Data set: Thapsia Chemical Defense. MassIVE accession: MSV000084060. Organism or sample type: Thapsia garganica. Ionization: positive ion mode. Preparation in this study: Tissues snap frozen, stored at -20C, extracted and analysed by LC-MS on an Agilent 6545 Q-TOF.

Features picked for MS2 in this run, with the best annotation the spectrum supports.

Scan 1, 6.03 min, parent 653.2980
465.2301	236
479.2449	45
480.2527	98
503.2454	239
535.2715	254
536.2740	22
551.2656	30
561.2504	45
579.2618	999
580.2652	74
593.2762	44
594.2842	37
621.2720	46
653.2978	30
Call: Ion C37H41N4O7+, likely [M+H]+ of C37H40N4O7; structure open. Likely class: Tetrapyrroles and derivatives. (p = 0.96).
Ranked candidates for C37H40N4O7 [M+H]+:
- 0.26 C=Cc1c(C)c2cc3nc(c4c5nc(cc6[nH]c(cc1[nH]2)c(C)c6CC)C(C)=C5C(=O)OC4(OC)C(=O)OC)C(CCC(=O)OC)C3C
- 0.24 C=Cc1c2[nH]c(c1C)C=C1N=C(C(=C(O)C(=O)OC)C3=NC(=CC4=NC(=C2)C(C)=C4CC)C(C)=C3C(=O)OC)C(CCC(=O)OC)C1C
- 0.03 CCC1=C(C=O)c2cc3[nH]c(cc4nc(c5c6[nH]c(cc1n2)c(C)c6C(=O)C5(OC)C(=O)OC)C(CCC(=O)OC)C4C)c(C)c3CC (in silico)
- 0.47 none of these

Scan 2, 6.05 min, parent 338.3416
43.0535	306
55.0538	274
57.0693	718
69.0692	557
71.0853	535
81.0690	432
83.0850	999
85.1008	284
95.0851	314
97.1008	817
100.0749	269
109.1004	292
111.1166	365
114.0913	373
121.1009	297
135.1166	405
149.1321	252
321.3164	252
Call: FA 22:1 amide, C22H43NO, [M+H]+ (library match).

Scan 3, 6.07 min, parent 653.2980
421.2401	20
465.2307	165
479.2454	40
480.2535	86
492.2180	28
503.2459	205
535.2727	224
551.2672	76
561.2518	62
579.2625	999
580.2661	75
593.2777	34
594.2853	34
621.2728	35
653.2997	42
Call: Ion C37H41N4O7+, likely [M+H]+ of C37H40N4O7; structure open. Likely class: Tetrapyrroles and derivatives. (p = 0.96).
Ranked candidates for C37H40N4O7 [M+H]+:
- 0.26 C=Cc1c(C)c2cc3nc(c4c5nc(cc6[nH]c(cc1[nH]2)c(C)c6CC)C(C)=C5C(=O)OC4(OC)C(=O)OC)C(CCC(=O)OC)C3C
- 0.24 C=Cc1c2[nH]c(c1C)C=C1N=C(C(=C(O)C(=O)OC)C3=NC(=CC4=NC(=C2)C(C)=C4CC)C(C)=C3C(=O)OC)C(CCC(=O)OC)C1C
- 0.03 CCC1=C(C=O)c2cc3[nH]c(cc4nc(c5c6[nH]c(cc1n2)c(C)c6C(=O)C5(OC)C(=O)OC)C(CCC(=O)OC)C4C)c(C)c3CC (in silico)
- 0.47 none of these

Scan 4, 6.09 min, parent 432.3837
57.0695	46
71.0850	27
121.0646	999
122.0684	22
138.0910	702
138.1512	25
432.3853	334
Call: Level 2: C28H49NO2 | [M+H]+ | CCCCCCCCCCCCCCCCCCCC(=O)NCCc1ccc(O)cc1 The spectrum does not place double bonds or branches. Compound class: Phenols.

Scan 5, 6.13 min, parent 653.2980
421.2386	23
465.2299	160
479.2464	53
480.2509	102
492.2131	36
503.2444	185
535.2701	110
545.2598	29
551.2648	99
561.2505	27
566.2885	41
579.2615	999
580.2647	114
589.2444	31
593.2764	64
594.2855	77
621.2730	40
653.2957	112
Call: Ion C37H41N4O7+, likely [M+H]+ of C37H40N4O7; structure open. Likely class: Tetrapyrroles and derivatives. (p = 0.93).
Ranked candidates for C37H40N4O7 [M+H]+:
- 0.25 C=Cc1c(C)c2cc3nc(c4c5nc(cc6[nH]c(cc1[nH]2)c(C)c6CC)C(C)=C5C(=O)OC4(OC)C(=O)OC)C(CCC(=O)OC)C3C
- 0.24 C=Cc1c2[nH]c(c1C)C=C1N=C(C(=C(O)C(=O)OC)C3=NC(=CC4=NC(=C2)C(C)=C4CC)C(C)=C3C(=O)OC)C(CCC(=O)OC)C1C
- 0.03 CCC1=C(C=O)c2cc3[nH]c(cc4nc(c5c6[nH]c(cc1n2)c(C)c6C(=O)C5(OC)C(=O)OC)C(CCC(=O)OC)C4C)c(C)c3CC (in silico)
- 0.48 none of these

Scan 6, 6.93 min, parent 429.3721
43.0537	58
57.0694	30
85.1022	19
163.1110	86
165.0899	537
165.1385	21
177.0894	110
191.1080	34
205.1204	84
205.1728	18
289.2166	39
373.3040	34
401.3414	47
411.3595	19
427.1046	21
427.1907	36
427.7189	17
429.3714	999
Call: The ion is C29H49O2+. Likely class: Prenol lipids. (p = 0.95)

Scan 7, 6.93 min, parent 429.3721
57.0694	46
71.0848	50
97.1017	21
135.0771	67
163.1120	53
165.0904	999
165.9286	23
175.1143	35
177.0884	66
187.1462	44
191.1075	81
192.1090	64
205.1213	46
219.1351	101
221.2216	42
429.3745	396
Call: The ion is C29H49O2+. (p = 0.98)

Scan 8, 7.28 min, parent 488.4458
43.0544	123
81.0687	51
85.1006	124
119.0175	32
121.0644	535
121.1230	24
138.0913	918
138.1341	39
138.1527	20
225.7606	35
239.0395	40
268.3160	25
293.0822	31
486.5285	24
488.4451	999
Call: The ion is C32H58NO2+. (p = 1.00)

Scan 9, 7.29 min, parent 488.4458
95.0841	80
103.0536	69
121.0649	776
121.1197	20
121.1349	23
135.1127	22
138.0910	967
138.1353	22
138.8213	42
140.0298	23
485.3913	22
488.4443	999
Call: The ion is C32H58NO2+. Likely class: Phenols. (p = 1.00)

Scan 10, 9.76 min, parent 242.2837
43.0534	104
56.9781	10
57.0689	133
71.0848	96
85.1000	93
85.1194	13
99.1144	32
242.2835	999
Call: The ion is C16H36N+. Likely class: Organonitrogen compounds. (p = 1.00)

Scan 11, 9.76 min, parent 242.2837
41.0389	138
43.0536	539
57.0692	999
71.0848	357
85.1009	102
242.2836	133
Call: The ion is C16H36N+. Likely class: Organonitrogen compounds. (p = 1.00)

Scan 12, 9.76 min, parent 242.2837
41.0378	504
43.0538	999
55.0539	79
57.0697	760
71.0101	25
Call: The ion is C16H36N+. Likely class: Organonitrogen compounds. (p = 1.00)

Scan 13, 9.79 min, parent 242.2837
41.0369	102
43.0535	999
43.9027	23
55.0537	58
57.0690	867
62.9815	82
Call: The ion is C16H36N+. Likely class: Organonitrogen compounds. (p = 1.00)

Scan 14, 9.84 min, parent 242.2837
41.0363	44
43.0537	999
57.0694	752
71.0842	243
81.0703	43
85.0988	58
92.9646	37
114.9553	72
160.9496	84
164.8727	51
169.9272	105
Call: The ion is C16H36N+. Likely class: Organonitrogen compounds. (p = 1.00)

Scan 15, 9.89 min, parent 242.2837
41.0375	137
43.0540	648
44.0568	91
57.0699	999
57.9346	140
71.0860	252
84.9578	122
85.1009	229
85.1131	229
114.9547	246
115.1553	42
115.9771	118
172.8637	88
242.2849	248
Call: The ion is C16H36N+. Likely class: Organonitrogen compounds. (p = 1.00)
